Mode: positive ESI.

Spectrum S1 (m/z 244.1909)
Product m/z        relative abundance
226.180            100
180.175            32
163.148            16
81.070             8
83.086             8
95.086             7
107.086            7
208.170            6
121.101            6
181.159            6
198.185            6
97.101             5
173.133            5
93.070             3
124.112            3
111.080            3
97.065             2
Likely formula C13H25NO3 ([M+H]+, ion C13H26NO3+). Likely class: Fatty Acyls. Elutes at 445 s.
Peak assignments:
226.180 C13H24NO2+
208.170 C13H22NO+
198.185 C12H24NO+
181.159 C12H21O+
180.175 C12H22N+
173.133 C13H17+
163.148 C12H19+
121.101 C9H13+
107.086 C8H11+
97.101 C7H13+
95.086 C7H11+
83.086 C6H11+
81.070 C6H9+
Structure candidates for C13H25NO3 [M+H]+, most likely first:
13-amino-13-oxotridecanoic acid, NC(=O)CCCCCCCCCCCC(=O)O (in silico) 0.21
other 0.79

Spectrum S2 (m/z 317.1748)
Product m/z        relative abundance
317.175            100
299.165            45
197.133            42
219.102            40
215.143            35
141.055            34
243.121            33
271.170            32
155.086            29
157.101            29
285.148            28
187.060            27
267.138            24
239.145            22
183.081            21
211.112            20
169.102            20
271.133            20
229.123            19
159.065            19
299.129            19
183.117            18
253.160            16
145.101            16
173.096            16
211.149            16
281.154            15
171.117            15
Composition C19H25O4+; not identified further. Elutes at 466 s.
Peak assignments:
317.175 C19H25O4+ precursor
299.165 C19H23O3+
285.148 C18H21O3+
281.154 C19H21O2+
271.170 C18H23O2+
271.133 C17H19O3+
267.138 C18H19O2+
253.160 C18H21O+
229.123 C15H17O2+
219.102 C13H15O3+
215.143 C15H19O+
211.149 C16H19+
211.112 C15H15O+
197.133 C15H17+
183.117 C14H15+
183.081 C13H11O+
173.096 C12H13O+
171.117 C13H15+
169.102 C13H13+
159.065 C7H11O4+
157.101 C12H13+
155.086 C12H11+
145.101 C11H13+
141.055 C7H9O3+

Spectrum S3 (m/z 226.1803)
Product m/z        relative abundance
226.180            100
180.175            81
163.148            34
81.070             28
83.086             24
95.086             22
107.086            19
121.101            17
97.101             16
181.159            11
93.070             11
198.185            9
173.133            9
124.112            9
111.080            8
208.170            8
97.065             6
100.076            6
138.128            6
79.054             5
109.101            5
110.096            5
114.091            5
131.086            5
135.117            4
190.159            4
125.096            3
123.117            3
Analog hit: Brassylic acid | O=C(O)CCCCCCCCCCCC(=O)O | [M+H-H2O]+ | delta -0.9840 | +HN -O. 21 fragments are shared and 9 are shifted. That gives C13H24NO2+. Most simply O replaced by NH (such as acid to amide), position undetermined. The formula is firmer than the structure. Co-elutes with S1, which gives this ion as a fragment: possibly formed in the source. Elutes at 445 s.
Peak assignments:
226.180 C13H24NO2+ precursor
208.170 C13H22NO+
190.159 C13H20N+
181.159 C12H21O+
180.175 C12H22N+
173.133 C13H17+
163.148 C12H19+
138.128 C9H16N+
135.117 C10H15+
131.086 C10H11+
125.096 C8H13O+
124.112 C8H14N+
123.117 C9H15+
121.101 C9H13+
114.091 C6H12NO+
111.080 C7H11O+
110.096 C7H12N+
109.101 C8H13+
107.086 C8H11+
100.076 C5H10NO+
97.101 C7H13+
97.065 C6H9O+
95.086 C7H11+
93.070 C7H9+
83.086 C6H11+
81.070 C6H9+
79.054 C6H7+

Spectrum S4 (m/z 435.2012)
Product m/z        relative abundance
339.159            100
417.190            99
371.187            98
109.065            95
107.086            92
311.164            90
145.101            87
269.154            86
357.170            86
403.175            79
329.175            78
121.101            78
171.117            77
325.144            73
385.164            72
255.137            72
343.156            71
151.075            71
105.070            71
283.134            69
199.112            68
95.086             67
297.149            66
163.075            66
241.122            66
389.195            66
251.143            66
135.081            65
Composition C23H31O8+; not identified further. Elutes at 459 s.
Peak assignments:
417.190 C23H29O7+
403.175 C22H27O7+
389.195 C22H29O6+
385.164 C22H25O6+
357.170 C21H25O5+
343.156 C20H23O5+
339.159 C21H23O4+
329.175 C20H25O4+
325.144 C20H21O4+
311.164 C20H23O3+
297.149 C19H21O3+
283.134 C18H19O3+
269.154 C18H21O2+
255.137 C17H19O2+
251.143 C18H19O+
241.122 C16H17O2+
199.112 C14H15O+
171.117 C13H15+
163.075 C10H11O2+
151.075 C9H11O2+
145.101 C11H13+
135.081 C9H11O+
121.101 C9H13+
109.065 C7H9O+
107.086 C8H11+
105.070 C8H9+
95.086 C7H11+

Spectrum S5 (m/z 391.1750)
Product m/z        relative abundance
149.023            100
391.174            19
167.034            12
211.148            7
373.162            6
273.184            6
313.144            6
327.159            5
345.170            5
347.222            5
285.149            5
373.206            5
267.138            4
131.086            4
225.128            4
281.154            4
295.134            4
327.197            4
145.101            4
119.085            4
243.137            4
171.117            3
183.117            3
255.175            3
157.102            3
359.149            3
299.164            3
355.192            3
Composition C21H27O7+; not identified further. Elutes at 443 s.
Peak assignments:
391.174 C21H27O7+ precursor
345.170 C20H25O5+
327.159 C20H23O4+
313.144 C19H21O4+
285.149 C18H21O3+
273.184 C18H25O2+
211.148 C16H19+
167.034 C8H7O4+
149.023 C8H5O3+

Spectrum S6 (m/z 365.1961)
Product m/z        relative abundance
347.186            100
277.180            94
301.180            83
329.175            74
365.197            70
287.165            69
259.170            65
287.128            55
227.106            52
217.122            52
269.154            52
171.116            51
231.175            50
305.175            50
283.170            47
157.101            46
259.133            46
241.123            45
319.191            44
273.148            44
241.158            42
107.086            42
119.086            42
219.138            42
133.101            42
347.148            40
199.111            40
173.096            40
Likely formula C20H28O6 ([M+H]+, ion C20H29O6+). Elutes at 461 s.
Peak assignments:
365.197 C20H29O6+ precursor
347.186 C20H27O5+
329.175 C20H25O4+
319.191 C19H27O4+
305.175 C18H25O4+
301.180 C19H25O3+
287.165 C18H23O3+
287.128 C17H19O4+
283.170 C19H23O2+
277.180 C17H25O3+
273.148 C17H21O3+
269.154 C18H21O2+
259.170 C17H23O2+
259.133 C16H19O3+
241.158 C17H21O+
231.175 C16H23O+
219.138 C14H19O2+
217.122 C14H17O2+
199.111 C14H15O+
173.096 C12H13O+
171.116 C13H15+
157.101 C12H13+
133.101 C10H13+
119.086 C9H11+
107.086 C8H11+

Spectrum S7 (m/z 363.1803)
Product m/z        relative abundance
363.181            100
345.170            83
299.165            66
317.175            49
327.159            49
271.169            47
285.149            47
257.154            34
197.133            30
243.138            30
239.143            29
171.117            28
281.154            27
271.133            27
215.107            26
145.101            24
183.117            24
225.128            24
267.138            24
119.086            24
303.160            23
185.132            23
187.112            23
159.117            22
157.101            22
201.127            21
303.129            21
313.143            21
Composition C20H27O6+; not identified further. Elutes at 437 s.
Peak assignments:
363.181 C20H27O6+ precursor
345.170 C20H25O5+
327.159 C20H23O4+
317.175 C19H25O4+
313.143 C19H21O4+
303.160 C18H23O4+
299.165 C19H23O3+
285.149 C18H21O3+
281.154 C19H21O2+
271.169 C18H23O2+
271.133 C17H19O3+
267.138 C18H19O2+
257.154 C17H21O2+
243.138 C16H19O2+
239.143 C17H19O+
225.128 C16H17O+
215.107 C14H15O2+
201.127 C14H17O+
197.133 C15H17+
187.112 C13H15O+
185.132 C14H17+
183.117 C14H15+
171.117 C13H15+
159.117 C12H15+
157.101 C12H13+
145.101 C11H13+
119.086 C9H11+

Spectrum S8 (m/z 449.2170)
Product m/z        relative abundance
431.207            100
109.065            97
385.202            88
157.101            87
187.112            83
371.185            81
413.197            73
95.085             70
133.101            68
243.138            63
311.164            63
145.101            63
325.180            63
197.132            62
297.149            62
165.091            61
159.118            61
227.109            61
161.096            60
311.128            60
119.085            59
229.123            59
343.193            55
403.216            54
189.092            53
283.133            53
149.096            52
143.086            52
Likely formula C24H32O8 ([M+H]+, ion C24H33O8+). Elutes at 461 s.
Peak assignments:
431.207 C24H31O7+
413.197 C24H29O6+
385.202 C23H29O5+
371.185 C22H27O5+
325.180 C21H25O3+
311.164 C20H23O3+
297.149 C19H21O3+
283.133 C18H19O3+
243.138 C16H19O2+
229.123 C15H17O2+
197.132 C15H17+
187.112 C13H15O+
165.091 C10H13O2+
161.096 C11H13O+
159.118 C12H15+
157.101 C12H13+
149.096 C10H13O+
145.101 C11H13+
143.086 C11H11+
133.101 C10H13+
119.085 C9H11+
109.065 C7H9O+
95.085 C7H11+

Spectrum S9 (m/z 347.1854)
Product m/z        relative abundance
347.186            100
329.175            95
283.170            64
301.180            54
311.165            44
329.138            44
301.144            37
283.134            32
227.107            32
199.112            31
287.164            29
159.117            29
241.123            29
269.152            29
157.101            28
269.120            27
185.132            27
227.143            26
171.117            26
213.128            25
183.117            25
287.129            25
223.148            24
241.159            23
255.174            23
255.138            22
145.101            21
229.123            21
Composition C20H27O5+; not identified further. Elutes at 438 s.
Peak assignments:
347.186 C20H27O5+ precursor
329.175 C20H25O4+
311.165 C20H23O3+
301.180 C19H25O3+
301.144 C18H21O4+
287.164 C18H23O3+
287.129 C17H19O4+
283.170 C19H23O2+
283.134 C18H19O3+
255.174 C18H23O+
255.138 C17H19O2+
241.159 C17H21O+
241.123 C16H17O2+
229.123 C15H17O2+
227.143 C16H19O+
227.107 C15H15O2+
223.148 C17H19+
213.128 C15H17O+
199.112 C14H15O+
185.132 C14H17+
183.117 C14H15+
171.117 C13H15+
159.117 C12H15+
157.101 C12H13+
145.101 C11H13+

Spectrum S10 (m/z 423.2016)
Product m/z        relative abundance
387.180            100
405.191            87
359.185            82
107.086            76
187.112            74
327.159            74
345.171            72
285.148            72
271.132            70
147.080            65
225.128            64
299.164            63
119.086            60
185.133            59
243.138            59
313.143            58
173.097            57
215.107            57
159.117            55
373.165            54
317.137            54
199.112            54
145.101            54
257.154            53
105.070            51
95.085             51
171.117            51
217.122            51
Likely formula C22H30O8 ([M+H]+, ion C22H31O8+). Elutes at 460 s.
Peak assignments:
405.191 C22H29O7+
387.180 C22H27O6+
373.165 C21H25O6+
359.185 C21H27O5+
345.171 C20H25O5+
327.159 C20H23O4+
313.143 C19H21O4+
299.164 C19H23O3+
285.148 C18H21O3+
271.132 C17H19O3+
257.154 C17H21O2+
243.138 C16H19O2+
225.128 C16H17O+
217.122 C14H17O2+
215.107 C14H15O2+
199.112 C14H15O+
187.112 C13H15O+
185.133 C14H17+
173.097 C12H13O+
171.117 C13H15+
159.117 C12H15+
147.080 C10H11O+
145.101 C11H13+
119.086 C9H11+
107.086 C8H11+
105.070 C8H9+
95.085 C7H11+

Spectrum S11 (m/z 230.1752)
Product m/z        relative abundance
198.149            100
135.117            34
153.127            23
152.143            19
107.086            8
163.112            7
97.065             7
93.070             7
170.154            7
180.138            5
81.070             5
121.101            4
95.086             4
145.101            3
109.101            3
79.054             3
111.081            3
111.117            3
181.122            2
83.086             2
Likely formula C12H23NO3 ([M+H]+, ion C12H24NO3+). Likely class: Fatty Acyls. Elutes at 447 s.
Peak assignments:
198.149 C11H20NO2+
180.138 C11H18NO+
170.154 C10H20NO+
163.112 C11H15O+
153.127 C10H17O+
152.143 C10H18N+
135.117 C10H15+
107.086 C8H11+
97.065 C6H9O+
93.070 C7H9+
81.070 C6H9+

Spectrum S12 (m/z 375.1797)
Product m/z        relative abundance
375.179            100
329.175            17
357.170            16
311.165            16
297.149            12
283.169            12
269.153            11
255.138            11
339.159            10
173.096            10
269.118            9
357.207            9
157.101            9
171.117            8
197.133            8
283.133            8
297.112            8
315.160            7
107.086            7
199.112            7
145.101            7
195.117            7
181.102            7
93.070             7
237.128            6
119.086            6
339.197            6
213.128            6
Composition C21H27O6+; not identified further. Elutes at 448 s.
Peak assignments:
375.179 C21H27O6+ precursor
357.170 C21H25O5+
339.159 C21H23O4+
329.175 C20H25O4+
315.160 C19H23O4+
311.165 C20H23O3+
297.149 C19H21O3+
297.112 C18H17O4+
283.169 C19H23O2+
283.133 C18H19O3+
269.153 C18H21O2+
269.118 C17H17O3+
255.138 C17H19O2+
237.128 C17H17O+
213.128 C15H17O+
199.112 C14H15O+
197.133 C15H17+
195.117 C15H15+
181.102 C14H13+
173.096 C12H13O+
171.117 C13H15+
157.101 C12H13+
145.101 C11H13+
119.086 C9H11+
107.086 C8H11+
93.070 C7H9+

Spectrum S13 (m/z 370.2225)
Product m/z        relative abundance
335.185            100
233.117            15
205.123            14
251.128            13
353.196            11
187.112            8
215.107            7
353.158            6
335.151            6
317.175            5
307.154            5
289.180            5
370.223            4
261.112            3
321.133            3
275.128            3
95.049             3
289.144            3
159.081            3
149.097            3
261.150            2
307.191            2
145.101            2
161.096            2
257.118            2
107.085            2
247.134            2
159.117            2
Likely formula C19H28O6 ([M+NH4]+, ion C19H32NO6+). Elutes at 446 s.
Peak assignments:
370.223 C19H32NO6+ precursor
353.196 C19H29O6+
335.185 C19H27O5+
317.175 C19H25O4+
307.154 C17H23O5+
289.180 C18H25O3+
251.128 C14H19O4+
205.123 C13H17O2+
187.112 C13H15O+

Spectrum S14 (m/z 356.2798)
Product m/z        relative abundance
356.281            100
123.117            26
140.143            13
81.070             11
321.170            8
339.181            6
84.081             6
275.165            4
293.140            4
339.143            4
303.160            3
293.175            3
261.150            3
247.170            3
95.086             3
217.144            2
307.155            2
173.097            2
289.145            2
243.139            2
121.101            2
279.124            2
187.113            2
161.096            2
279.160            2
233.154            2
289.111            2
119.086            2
Likely formula C20H37NO4 ([M+H]+, ion C20H38NO4+). Likely class: Fatty Acyls. Elutes at 462 s.
Peak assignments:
356.281 C20H38NO4+ precursor
217.144 C11H21O4+
187.113 C13H15O+
173.097 C12H13O+
161.096 C11H13O+
140.143 C9H18N+
123.117 C9H15+
121.101 C9H13+
119.086 C9H11+
95.086 C7H11+
84.081 C5H10N+
81.070 C6H9+

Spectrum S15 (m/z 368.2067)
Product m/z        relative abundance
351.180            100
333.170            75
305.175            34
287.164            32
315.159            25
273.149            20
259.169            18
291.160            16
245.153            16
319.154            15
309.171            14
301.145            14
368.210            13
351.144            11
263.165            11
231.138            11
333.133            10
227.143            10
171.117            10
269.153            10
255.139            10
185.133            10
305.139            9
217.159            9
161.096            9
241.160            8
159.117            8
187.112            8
Likely formula C19H26O6 ([M+NH4]+, ion C19H30NO6+). Elutes at 456 s.
Peak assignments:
368.210 C19H30NO6+ precursor
351.180 C19H27O6+
333.170 C19H25O5+
319.154 C18H23O5+
315.159 C19H23O4+
309.171 C17H25O5+
305.175 C18H25O4+
305.139 C17H21O5+
301.145 C18H21O4+
291.160 C17H23O4+
287.164 C18H23O3+
273.149 C17H21O3+
269.153 C18H21O2+
263.165 C16H23O3+
259.169 C17H23O2+
255.139 C17H19O2+
245.153 C16H21O2+
241.160 C17H21O+
231.138 C15H19O2+
227.143 C16H19O+
217.159 C15H21O+
187.112 C13H15O+
185.133 C14H17+
171.117 C13H15+
161.096 C11H13O+
159.117 C12H15+

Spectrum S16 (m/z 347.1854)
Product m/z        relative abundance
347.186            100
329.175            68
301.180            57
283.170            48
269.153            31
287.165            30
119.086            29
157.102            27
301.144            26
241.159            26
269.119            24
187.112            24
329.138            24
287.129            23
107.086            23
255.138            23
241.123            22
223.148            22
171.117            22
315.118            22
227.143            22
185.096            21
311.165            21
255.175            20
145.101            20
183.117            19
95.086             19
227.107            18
Composition C20H27O5+; not identified further. Elutes at 465 s.
Peak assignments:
347.186 C20H27O5+ precursor
329.175 C20H25O4+
311.165 C20H23O3+
301.180 C19H25O3+
301.144 C18H21O4+
287.165 C18H23O3+
287.129 C17H19O4+
283.170 C19H23O2+
269.153 C18H21O2+
255.175 C18H23O+
255.138 C17H19O2+
241.159 C17H21O+
241.123 C16H17O2+
227.143 C16H19O+
227.107 C15H15O2+
223.148 C17H19+
187.112 C13H15O+
185.096 C13H13O+
183.117 C14H15+
171.117 C13H15+
157.102 C12H13+
145.101 C11H13+
119.086 C9H11+
107.086 C8H11+
95.086 C7H11+

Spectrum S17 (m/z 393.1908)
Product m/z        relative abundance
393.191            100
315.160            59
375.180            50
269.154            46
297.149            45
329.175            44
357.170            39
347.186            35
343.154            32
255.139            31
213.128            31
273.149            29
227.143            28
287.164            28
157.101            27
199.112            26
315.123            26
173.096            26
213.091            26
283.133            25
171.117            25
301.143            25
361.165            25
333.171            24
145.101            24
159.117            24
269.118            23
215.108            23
Likely formula C21H28O7 ([M+H]+, ion C21H29O7+). Elutes at 442 s.
Peak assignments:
393.191 C21H29O7+ precursor
375.180 C21H27O6+
361.165 C20H25O6+
357.170 C21H25O5+
347.186 C20H27O5+
343.154 C20H23O5+
333.171 C19H25O5+
329.175 C20H25O4+
315.160 C19H23O4+
315.123 C18H19O5+
301.143 C18H21O4+
297.149 C19H21O3+
287.164 C18H23O3+
283.133 C18H19O3+
273.149 C17H21O3+
269.154 C18H21O2+
255.139 C17H19O2+
227.143 C16H19O+
213.128 C15H17O+
213.091 C14H13O2+
199.112 C14H15O+
173.096 C12H13O+
171.117 C13H15+
159.117 C12H15+
157.101 C12H13+
145.101 C11H13+

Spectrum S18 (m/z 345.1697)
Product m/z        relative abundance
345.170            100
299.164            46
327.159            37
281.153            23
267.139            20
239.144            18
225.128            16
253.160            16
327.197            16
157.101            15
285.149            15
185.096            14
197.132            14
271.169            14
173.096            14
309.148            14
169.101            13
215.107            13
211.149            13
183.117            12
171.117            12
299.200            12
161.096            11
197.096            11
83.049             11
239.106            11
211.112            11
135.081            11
Composition C20H25O5+; not identified further. Elutes at 444 s.
Peak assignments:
345.170 C20H25O5+ precursor
327.159 C20H23O4+
309.148 C20H21O3+
299.164 C19H23O3+
285.149 C18H21O3+
281.153 C19H21O2+
271.169 C18H23O2+
253.160 C18H21O+
239.144 C17H19O+
239.106 C16H15O2+
225.128 C16H17O+
215.107 C14H15O2+
211.149 C16H19+
211.112 C15H15O+
197.132 C15H17+
197.096 C14H13O+
185.096 C13H13O+
183.117 C14H15+
173.096 C12H13O+
171.117 C13H15+
169.101 C13H13+
161.096 C11H13O+
157.101 C12H13+
135.081 C9H11O+
83.049 C5H7O+

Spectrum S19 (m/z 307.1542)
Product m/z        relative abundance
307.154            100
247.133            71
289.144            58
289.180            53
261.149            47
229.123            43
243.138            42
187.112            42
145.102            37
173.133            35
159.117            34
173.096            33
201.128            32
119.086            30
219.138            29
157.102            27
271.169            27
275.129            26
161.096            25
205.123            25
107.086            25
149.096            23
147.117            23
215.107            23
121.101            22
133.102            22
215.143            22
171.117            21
Composition C17H23O5+; not identified further. Elutes at 451 s.
Peak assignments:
307.154 C17H23O5+ precursor
289.144 C17H21O4+
275.129 C16H19O4+
261.149 C16H21O3+
247.133 C15H19O3+
243.138 C16H19O2+
229.123 C15H17O2+
219.138 C14H19O2+
215.143 C15H19O+
215.107 C14H15O2+
205.123 C13H17O2+
201.128 C14H17O+
187.112 C13H15O+
173.133 C13H17+
173.096 C12H13O+
171.117 C13H15+
161.096 C11H13O+
159.117 C12H15+
157.102 C12H13+
149.096 C10H13O+
147.117 C11H15+
145.102 C11H13+
133.102 C10H13+
121.101 C9H13+
119.086 C9H11+
107.086 C8H11+

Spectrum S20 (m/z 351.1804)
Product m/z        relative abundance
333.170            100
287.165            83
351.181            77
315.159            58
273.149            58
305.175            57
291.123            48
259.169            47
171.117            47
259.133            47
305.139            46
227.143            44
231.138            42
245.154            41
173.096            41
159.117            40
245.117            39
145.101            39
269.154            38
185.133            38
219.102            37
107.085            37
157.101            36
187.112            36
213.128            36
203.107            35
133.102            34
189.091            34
Likely formula C19H26O6 ([M+H]+, ion C19H27O6+). Elutes at 451 s.
Peak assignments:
351.181 C19H27O6+ precursor
333.170 C19H25O5+
315.159 C19H23O4+
305.175 C18H25O4+
305.139 C17H21O5+
291.123 C16H19O5+
287.165 C18H23O3+
273.149 C17H21O3+
269.154 C18H21O2+
259.169 C17H23O2+
259.133 C16H19O3+
245.154 C16H21O2+
245.117 C15H17O3+
231.138 C15H19O2+
227.143 C16H19O+
219.102 C13H15O3+
213.128 C15H17O+
203.107 C13H15O2+
189.091 C12H13O2+
187.112 C13H15O+
185.133 C14H17+
173.096 C12H13O+
171.117 C13H15+
159.117 C12H15+
157.101 C12H13+
145.101 C11H13+
133.102 C10H13+
107.085 C8H11+

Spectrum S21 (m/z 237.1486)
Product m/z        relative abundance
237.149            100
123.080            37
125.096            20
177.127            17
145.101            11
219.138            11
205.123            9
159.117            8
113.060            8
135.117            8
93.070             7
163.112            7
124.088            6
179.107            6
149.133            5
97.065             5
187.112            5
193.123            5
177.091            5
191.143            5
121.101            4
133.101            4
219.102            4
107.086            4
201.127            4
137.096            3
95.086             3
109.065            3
Likely formula C14H20O3 ([M+H]+, ion C14H21O3+). Elutes at 457 s.
Peak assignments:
237.149 C14H21O3+ precursor
219.138 C14H19O2+
205.123 C13H17O2+
201.127 C14H17O+
193.123 C12H17O2+
191.143 C13H19O+
187.112 C13H15O+
179.107 C11H15O2+
177.127 C12H17O+
177.091 C11H13O2+
163.112 C11H15O+
159.117 C12H15+
149.133 C11H17+
145.101 C11H13+
137.096 C9H13O+
135.117 C10H15+
133.101 C10H13+
125.096 C8H13O+
123.080 C8H11O+
121.101 C9H13+
113.060 C6H9O2+
109.065 C7H9O+
107.086 C8H11+
97.065 C6H9O+
95.086 C7H11+
93.070 C7H9+

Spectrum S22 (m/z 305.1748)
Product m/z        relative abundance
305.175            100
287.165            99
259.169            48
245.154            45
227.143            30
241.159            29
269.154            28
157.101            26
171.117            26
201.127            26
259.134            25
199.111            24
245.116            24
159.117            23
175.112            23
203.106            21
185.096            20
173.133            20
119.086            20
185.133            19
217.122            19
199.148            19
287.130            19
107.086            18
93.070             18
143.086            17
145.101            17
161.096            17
Composition C18H25O4+; not identified further. Elutes at 442 s.
Peak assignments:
305.175 C18H25O4+ precursor
287.165 C18H23O3+
269.154 C18H21O2+
259.169 C17H23O2+
259.134 C16H19O3+
245.154 C16H21O2+
241.159 C17H21O+
227.143 C16H19O+
217.122 C14H17O2+
203.106 C13H15O2+
201.127 C14H17O+
199.148 C15H19+
199.111 C14H15O+
185.133 C14H17+
185.096 C13H13O+
175.112 C12H15O+
173.133 C13H17+
171.117 C13H15+
161.096 C11H13O+
159.117 C12H15+
157.101 C12H13+
145.101 C11H13+
143.086 C11H11+
119.086 C9H11+
107.086 C8H11+
93.070 C7H9+
Structure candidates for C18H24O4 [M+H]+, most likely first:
C=C1CCC(C2CC(=O)OC2=O)C(=O)CCC2C1CC2(C)C 0.20
CC1CCC2C3=C1C(=O)OC3(O)C1(C)CC(=O)CC1CC2C 0.10
CC12CC3(C)CC4(C=CC(=O)C(C)(CCC(=O)O)C4C3O1)C2 0.09
CC1=CC(=O)C(C)(CCC(=O)O)C2C3CC4CC12CC4(C)O3 0.05
other 0.56

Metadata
Source given for the study: environmental samples
Mass spectrometer: Q Exactive
Material: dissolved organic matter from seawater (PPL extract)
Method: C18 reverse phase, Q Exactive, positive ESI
Extract: solid phase extraction (PPL), methanol
Title: Lab ETNP 2017 and 2018
Tags: DOM, marine metabolomes
